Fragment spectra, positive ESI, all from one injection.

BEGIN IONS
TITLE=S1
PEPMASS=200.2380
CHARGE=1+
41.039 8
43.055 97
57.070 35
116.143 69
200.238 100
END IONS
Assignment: The ion is C13H30N+. Class: Organonitrogen compounds. RT = 8.0 min.
Annotated peaks: 200.238 C13H30N+ precursor | 57.070 C4H9+ | 43.055 C3H7+ | 41.039 C3H5+

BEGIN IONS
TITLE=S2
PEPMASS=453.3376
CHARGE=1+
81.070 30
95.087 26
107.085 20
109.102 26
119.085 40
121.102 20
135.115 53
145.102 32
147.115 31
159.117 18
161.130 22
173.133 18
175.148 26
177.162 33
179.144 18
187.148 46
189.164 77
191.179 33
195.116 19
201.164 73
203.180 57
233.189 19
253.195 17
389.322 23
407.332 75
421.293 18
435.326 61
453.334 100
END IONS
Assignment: The ion is C30H45O3+. Class: Prenol lipids. RT = 7.4 min.
Annotated peaks: 453.334 C30H45O3+ precursor | 435.326 C30H43O2+ (loss of H2O) | 407.332 C29H43O+ (loss of CH2O2) | 389.322 C29H41+ (loss of CH2O2 + H2O) | 253.195 C19H25+ | 203.180 C15H23+ | 201.164 C15H21+ | 195.116 C15H15+ | 189.164 C14H21+ | 187.148 C14H19+ | 179.144 C12H19O+ | 175.148 C13H19+ | 173.133 C13H17+ | 159.117 C12H15+ | 145.102 C11H13+ | 121.102 C9H13+ | 119.085 C9H11+ | 109.102 C8H13+ | 81.070 C6H9+

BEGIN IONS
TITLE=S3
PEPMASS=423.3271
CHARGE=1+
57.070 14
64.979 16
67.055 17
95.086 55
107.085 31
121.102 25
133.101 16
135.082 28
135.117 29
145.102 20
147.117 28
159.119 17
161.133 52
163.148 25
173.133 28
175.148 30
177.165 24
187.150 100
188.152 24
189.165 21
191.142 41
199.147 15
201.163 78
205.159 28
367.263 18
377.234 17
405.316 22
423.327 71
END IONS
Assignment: Best ion formula, uncertain: C29H43O2+. RT = 7.2 min.
Annotated peaks: 423.327 C29H43O2+ precursor | 405.316 C29H41O+ (loss of H2O) | 367.263 C25H35O2+ (loss of C4H8) | 205.159 C14H21O+ | 201.163 C15H21+ | 189.165 C14H21+ | 187.150 C14H19+ | 177.165 C13H21+ | 175.148 C13H19+ | 173.133 C13H17+ | 163.148 C12H19+ | 161.133 C12H17+ | 147.117 C11H15+ | 145.102 C11H13+ | 135.117 C10H15+ | 135.082 C9H11O+ | 133.101 C10H13+ | 121.102 C9H13+ | 107.085 C8H11+ | 95.086 C7H11+ | 67.055 C5H7+ | 57.070 C4H9+

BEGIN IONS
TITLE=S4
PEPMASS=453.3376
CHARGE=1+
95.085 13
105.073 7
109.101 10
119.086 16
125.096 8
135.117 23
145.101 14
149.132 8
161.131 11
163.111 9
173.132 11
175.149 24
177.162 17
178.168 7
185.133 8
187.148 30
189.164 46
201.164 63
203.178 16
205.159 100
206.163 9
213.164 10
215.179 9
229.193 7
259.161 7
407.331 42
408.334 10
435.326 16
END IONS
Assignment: The ion is C30H45O3+. Class: Prenol lipids. RT = 7.0 min.
Annotated peaks: 435.326 C30H43O2+ (loss of H2O) | 407.331 C29H43O+ (loss of CH2O2) | 215.179 C16H23+ | 213.164 C16H21+ | 205.159 C14H21O+ | 201.164 C15H21+ | 189.164 C14H21+ | 187.148 C14H19+ | 185.133 C14H17+ | 175.149 C13H19+ | 173.132 C13H17+ | 149.132 C11H17+ | 145.101 C11H13+ | 135.117 C10H15+ | 125.096 C8H13O+ | 119.086 C9H11+ | 109.101 C8H13+ | 95.085 C7H11+

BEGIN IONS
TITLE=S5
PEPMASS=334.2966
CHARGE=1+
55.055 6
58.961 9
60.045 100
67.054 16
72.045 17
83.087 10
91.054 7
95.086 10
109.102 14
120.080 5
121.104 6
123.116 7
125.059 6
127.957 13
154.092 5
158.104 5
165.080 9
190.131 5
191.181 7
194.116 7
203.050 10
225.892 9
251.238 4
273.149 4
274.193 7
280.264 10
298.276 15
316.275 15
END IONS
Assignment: The ion is C18H40NO4+. RT = 6.3 min.
Annotated peaks: 298.276 C18H36NO2+ (loss of 2 H2O) | 280.264 C18H34NO+ (loss of 3 H2O) | 251.238 C17H31O+ (loss of CH9NO3) | 125.059 C7H9O2+ | 123.116 C9H15+ | 109.102 C8H13+ | 95.086 C7H11+ | 91.054 C7H7+ | 72.045 C3H6NO+ | 67.054 C5H7+ | 60.045 C2H6NO+ | 55.055 C4H7+

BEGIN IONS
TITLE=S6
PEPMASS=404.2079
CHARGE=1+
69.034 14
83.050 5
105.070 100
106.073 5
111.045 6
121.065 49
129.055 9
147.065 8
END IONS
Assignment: C22H30NO6+; most likely C22H26O6 as [M+NH4]+. No structure assigned. RT = 6.1 min.
Ranked candidates for C22H26O6 [M+NH4]+: 0.29 Cc1ccc(C2OC3COC(c4ccc(C)cc4)OC3C(C(O)CO)O2)cc1 | 0.09 Cc1ccc(C2OCC(C(O)C(O)C3COC(c4ccc(C)cc4)O3)O2)cc1 | 0.04 Cc1ccccc1C1OC2COC(c3ccccc3C)OC2C(C(O)CO)O1 | 0.03 Cc1ccc(C2OCC(C3OC(c4ccc(C)cc4)OC3C(O)CO)O2)cc1 | 0.55 not listed
Annotated peaks: 147.065 C6H11O4+ | 129.055 C6H9O3+ | 121.065 C8H9O+ | 111.045 C6H7O2+ | 105.070 C8H9+ | 83.050 C5H7O+ | 69.034 C4H5O+

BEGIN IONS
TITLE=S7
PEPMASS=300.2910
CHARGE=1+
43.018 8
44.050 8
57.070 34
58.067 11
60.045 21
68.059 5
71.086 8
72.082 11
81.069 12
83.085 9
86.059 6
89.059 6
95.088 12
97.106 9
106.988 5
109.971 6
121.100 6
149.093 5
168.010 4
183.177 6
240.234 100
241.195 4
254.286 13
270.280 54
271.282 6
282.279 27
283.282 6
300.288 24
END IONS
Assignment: The ion is C18H38NO2+. RT = 7.1 min.
Annotated peaks: 300.288 C18H38NO2+ precursor | 282.279 C18H36NO+ (loss of H2O) | 270.280 C17H36NO+ (loss of CH2O) | 254.286 C17H36N+ (loss of CH2O2) | 240.234 C15H30NO+ (loss of C3H8O) | 83.085 C6H11+ | 81.069 C6H9+ | 72.082 C4H10N+ | 71.086 C5H11+ | 60.045 C2H6NO+ | 57.070 C4H9+ | 44.050 C2H6N+ | 43.018 C2H3O+

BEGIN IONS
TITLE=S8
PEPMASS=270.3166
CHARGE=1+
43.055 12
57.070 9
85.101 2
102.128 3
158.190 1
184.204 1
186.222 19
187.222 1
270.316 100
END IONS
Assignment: The ion is C18H40N+. Class: Organonitrogen compounds. RT = 8.6 min.
Annotated peaks: 270.316 C18H40N+ precursor | 186.222 C12H28N+ (loss of C6H12) | 102.128 C6H16N+ | 85.101 C6H13+ | 57.070 C4H9+ | 43.055 C3H7+

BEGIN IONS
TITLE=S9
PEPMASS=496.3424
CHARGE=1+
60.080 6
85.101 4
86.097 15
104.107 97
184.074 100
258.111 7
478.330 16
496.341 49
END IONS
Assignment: Lipid: LPC 16:0 (C24H50NO7P, [M+H]+). The spectrum gives chain length, not branching or attachment site. RT = 7.8 min.
Annotated peaks: 496.341 C24H51NO7P+ precursor | 478.330 C24H49NO6P+ (loss of H2O) | 258.111 C8H21NO6P+ | 184.074 C5H15NO4P+ | 104.107 C5H14NO+ | 86.097 C5H12N+ | 85.101 C6H13+ | 60.080 C3H10N+

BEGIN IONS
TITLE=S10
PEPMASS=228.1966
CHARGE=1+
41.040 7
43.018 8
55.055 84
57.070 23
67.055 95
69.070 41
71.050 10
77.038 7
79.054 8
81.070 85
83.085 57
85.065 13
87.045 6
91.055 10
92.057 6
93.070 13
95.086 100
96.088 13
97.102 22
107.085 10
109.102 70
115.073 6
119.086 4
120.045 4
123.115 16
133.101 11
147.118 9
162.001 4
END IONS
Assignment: The ion is C13H26NO2+. RT = 6.0 min.
Annotated peaks: 147.118 C11H15+ (loss of C2H11NO2) | 133.101 C10H13+ (loss of C3H13NO2) | 119.086 C9H11+ | 109.102 C8H13+ | 107.085 C8H11+ | 97.102 C7H13+ | 95.086 C7H11+ | 93.070 C7H9+ | 91.055 C7H7+ | 87.045 C4H7O2+ | 85.065 C5H9O+ | 83.085 C6H11+ | 81.070 C6H9+ | 79.054 C6H7+ | 71.050 C4H7O+ | 69.070 C5H9+ | 67.055 C5H7+ | 57.070 C4H9+ | 55.055 C4H7+ | 43.018 C2H3O+

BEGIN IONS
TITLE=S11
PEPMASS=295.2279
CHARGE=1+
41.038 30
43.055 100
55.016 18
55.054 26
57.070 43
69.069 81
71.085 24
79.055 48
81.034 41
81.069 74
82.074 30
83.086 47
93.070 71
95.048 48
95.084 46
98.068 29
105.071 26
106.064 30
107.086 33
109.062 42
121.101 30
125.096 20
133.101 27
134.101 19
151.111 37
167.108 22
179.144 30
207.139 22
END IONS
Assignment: The ion is C18H31O3+. RT = 7.4 min.
Annotated peaks: 207.139 C13H19O2+ (loss of C5H12O) | 179.144 C12H19O+ | 167.108 C10H15O2+ | 133.101 C10H13+ | 125.096 C8H13O+ | 121.101 C9H13+ | 107.086 C8H11+ | 105.071 C8H9+ | 93.070 C7H9+ | 83.086 C6H11+ | 81.069 C6H9+ | 81.034 C5H5O+ | 79.055 C6H7+ | 71.085 C5H11+ | 69.069 C5H9+ | 57.070 C4H9+ | 55.054 C4H7+ | 43.055 C3H7+ | 41.038 C3H5+

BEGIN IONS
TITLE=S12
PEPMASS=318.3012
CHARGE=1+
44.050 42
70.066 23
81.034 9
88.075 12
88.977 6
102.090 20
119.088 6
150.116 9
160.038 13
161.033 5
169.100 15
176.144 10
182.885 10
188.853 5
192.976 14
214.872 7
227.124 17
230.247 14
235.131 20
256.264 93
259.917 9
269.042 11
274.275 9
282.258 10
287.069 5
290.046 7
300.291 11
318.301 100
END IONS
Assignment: The ion is C18H40NO3+. RT = 6.2 min.
Annotated peaks: 318.301 C18H40NO3+ precursor | 300.291 C18H38NO2+ (loss of H2O) | 274.275 C16H36NO2+ (loss of C2H4O) | 256.264 C16H34NO+ (loss of C2H6O2) | 230.247 C14H32NO+ (loss of C4H8O2) | 88.075 C4H10NO+ | 81.034 C5H5O+ | 70.066 C4H8N+ | 44.050 C2H6N+

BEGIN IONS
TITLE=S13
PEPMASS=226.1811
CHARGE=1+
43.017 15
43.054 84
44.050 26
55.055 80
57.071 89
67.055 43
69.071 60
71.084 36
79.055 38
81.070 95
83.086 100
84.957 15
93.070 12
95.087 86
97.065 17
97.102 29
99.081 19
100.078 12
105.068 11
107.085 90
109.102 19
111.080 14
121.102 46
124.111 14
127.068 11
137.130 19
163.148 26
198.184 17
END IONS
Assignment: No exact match. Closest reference: FA 13:1;O2 ([M+H-H2O]+ 227.1642), shifted by -0.9840 (+HN -O). Ion formula C13H24NO2+. The scaffold is a hypothesis. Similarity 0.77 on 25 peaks. RT = 5.9 min.
Annotated peaks: 163.148 C12H19+ (loss of CH5NO2) | 124.111 C8H14N+ | 121.102 C9H13+ | 111.080 C7H11O+ | 109.102 C8H13+ | 107.085 C8H11+ | 99.081 C6H11O+ | 97.102 C7H13+ | 97.065 C6H9O+ | 93.070 C7H9+ | 83.086 C6H11+ | 81.070 C6H9+ | 79.055 C6H7+ | 69.071 C5H9+ | 67.055 C5H7+ | 55.055 C4H7+

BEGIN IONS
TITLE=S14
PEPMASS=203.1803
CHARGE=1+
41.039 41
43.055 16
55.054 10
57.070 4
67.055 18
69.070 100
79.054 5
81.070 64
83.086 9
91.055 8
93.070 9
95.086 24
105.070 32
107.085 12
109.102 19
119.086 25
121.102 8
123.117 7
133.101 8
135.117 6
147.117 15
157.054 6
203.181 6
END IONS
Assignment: The ion is C15H23+. RT = 7.3 min.
Annotated peaks: 203.181 C15H23+ precursor | 147.117 C11H15+ (loss of C4H8) | 135.117 C10H15+ (loss of C5H8) | 133.101 C10H13+ (loss of C5H10) | 123.117 C9H15+ (loss of C6H8) | 121.102 C9H13+ (loss of C6H10) | 119.086 C9H11+ (loss of C6H12) | 109.102 C8H13+ (loss of C7H10) | 107.085 C8H11+ (loss of C7H12) | 105.070 C8H9+ (loss of C7H14) | 95.086 C7H11+ | 93.070 C7H9+ | 91.055 C7H7+ | 83.086 C6H11+ | 81.070 C6H9+ | 79.054 C6H7+ | 69.070 C5H9+ | 67.055 C5H7+ | 57.070 C4H9+ | 55.054 C4H7+ | 43.055 C3H7+ | 41.039 C3H5+

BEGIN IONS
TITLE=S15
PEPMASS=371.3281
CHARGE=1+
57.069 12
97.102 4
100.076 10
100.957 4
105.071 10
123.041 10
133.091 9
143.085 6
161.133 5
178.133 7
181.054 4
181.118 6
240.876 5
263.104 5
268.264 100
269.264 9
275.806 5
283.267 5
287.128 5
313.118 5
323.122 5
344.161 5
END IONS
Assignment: The ion is C21H43N2O3+. RT = 7.3 min.
Annotated peaks: 268.264 C17H34NO+ | 161.133 C12H17+ | 100.076 C5H10NO+ | 97.102 C7H13+ | 57.069 C4H9+

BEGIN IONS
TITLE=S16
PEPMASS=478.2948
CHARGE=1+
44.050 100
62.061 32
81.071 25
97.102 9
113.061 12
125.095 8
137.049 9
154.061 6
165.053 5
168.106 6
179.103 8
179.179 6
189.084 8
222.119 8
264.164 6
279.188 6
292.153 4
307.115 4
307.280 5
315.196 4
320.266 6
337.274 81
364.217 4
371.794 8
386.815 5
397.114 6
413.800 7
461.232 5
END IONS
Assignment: Level 3: LPE 18:2 | C23H44NO7P | [M+H]+. RT = 7.6 min.
Annotated peaks: 337.274 C21H37O3+ | 315.196 C20H27O3+ | 179.179 C13H23+ | 97.102 C7H13+ | 62.061 C2H8NO+ | 44.050 C2H6N+

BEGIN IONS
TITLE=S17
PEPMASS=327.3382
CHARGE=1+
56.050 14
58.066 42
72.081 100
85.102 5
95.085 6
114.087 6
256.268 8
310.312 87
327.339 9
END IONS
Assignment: C20H42N2O, [M+H]+: palmitoylputrescine or an isomer (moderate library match). CCCCCCCCCCCCCCCC(=O)NCCCCN Chain isomers are possible. Belongs to Lipids and lipid-like molecules / Fatty Acyls. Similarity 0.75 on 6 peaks. RT = 7.1 min.
Annotated peaks: 327.339 C20H43N2O+ precursor | 310.312 C20H40NO+ (loss of NH3) | 95.085 C7H11+ | 85.102 C6H13+ | 72.081 C4H10N+

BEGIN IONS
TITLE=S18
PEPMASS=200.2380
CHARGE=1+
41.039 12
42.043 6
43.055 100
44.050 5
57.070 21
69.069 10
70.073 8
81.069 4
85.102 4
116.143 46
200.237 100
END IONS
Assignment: The ion is C13H30N+. Class: Organonitrogen compounds. RT = 7.5 min.
Annotated peaks: 200.237 C13H30N+ precursor | 116.143 C7H18N+ (loss of C6H12) | 85.102 C6H13+ | 69.069 C5H9+ | 57.070 C4H9+ | 44.050 C2H6N+ | 43.055 C3H7+ | 41.039 C3H5+

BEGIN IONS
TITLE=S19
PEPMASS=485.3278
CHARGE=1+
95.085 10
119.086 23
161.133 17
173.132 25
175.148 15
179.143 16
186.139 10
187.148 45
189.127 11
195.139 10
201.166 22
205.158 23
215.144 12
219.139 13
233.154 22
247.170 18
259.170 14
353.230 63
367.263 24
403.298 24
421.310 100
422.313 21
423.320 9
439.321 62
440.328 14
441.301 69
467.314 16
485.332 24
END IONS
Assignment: The ion is C30H45O5+. RT = 6.9 min.
Annotated peaks: 485.332 C30H45O5+ precursor | 467.314 C30H43O4+ (loss of H2O) | 441.301 C28H41O4+ (loss of C2H4O) | 440.328 C29H44O3+• | 439.321 C29H43O3+ (loss of CH2O2) | 421.310 C29H41O2+ (loss of CH2O2 + H2O) | 367.263 C25H35O2+ | 259.170 C17H23O2+ | 247.170 C16H23O2+ | 233.154 C15H21O2+ | 219.139 C14H19O2+ | 215.144 C15H19O+ | 195.139 C12H19O2+ | 189.127 C13H17O+ | 187.148 C14H19+ | 179.143 C12H19O+ | 175.148 C13H19+ | 161.133 C12H17+ | 119.086 C9H11+

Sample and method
Study design: Pooled quality control sample made from 199 apple fruit samples was analysed by data-dependent iterative MS/MS to support metabolite annotation. Runs differ only in collision energy (20 eV or 40 eV) with five injections each.
Method: positive ESI, C18, iterative data-dependent MS/MS, collision energy 20 eV
Run type: pooled QC
Dataset: Apple Fruit Methanolic Extraction of Metabolites - Data Dependent LC-MSMS
